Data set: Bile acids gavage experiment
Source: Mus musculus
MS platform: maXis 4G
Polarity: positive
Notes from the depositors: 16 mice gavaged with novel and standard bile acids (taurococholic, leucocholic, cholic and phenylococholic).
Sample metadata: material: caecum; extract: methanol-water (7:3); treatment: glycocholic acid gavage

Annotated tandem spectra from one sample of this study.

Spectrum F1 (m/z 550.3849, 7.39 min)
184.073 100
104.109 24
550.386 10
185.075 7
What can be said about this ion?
Level 3: LPC 20:1 | C28H56NO7P | [M+H]+.
Assigned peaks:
550.386 C28H57NO7P+ (precursor)
184.073 C5H15NO4P+

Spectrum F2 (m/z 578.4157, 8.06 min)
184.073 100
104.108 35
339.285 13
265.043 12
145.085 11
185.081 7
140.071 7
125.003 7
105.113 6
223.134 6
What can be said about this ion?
lysophosphatidylcholine; LPC 22:1; C30H60NO7P; [M+H]+. Double-bond position and branching are not determined.
Assigned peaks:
223.134 C13H19O3+
185.081 C9H13O4+
184.073 C5H15NO4P+
140.071 C7H10NO2+
104.108 C5H14NO+

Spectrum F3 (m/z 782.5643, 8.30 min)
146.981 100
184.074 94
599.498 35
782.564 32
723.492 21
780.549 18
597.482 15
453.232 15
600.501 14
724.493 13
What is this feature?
Composition C42H82NNaO8P+; not identified further.
Assigned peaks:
782.564 C42H82NNaO8P+ (precursor)
724.493 C38H72NNaO8P+ (C4H10 lost)
723.492 C39H73NaO8P+ (C3H9N lost)
146.981 C2H5NaO4P+

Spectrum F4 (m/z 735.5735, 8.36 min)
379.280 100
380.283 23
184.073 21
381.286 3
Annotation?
Composition C42H80NaO8+; not identified further.
Assigned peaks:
379.280 C21H40NaO4+
184.073 C9H12O4+•

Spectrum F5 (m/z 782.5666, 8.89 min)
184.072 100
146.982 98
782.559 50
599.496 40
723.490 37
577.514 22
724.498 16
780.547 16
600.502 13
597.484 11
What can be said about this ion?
Composition C42H82NNaO8P+; not identified further.
Assigned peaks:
782.559 C42H82NNaO8P+ (precursor)
723.490 C39H73NaO8P+ (C3H9N lost)
184.072 C9H12O4+•
146.982 C2H5NaO4P+
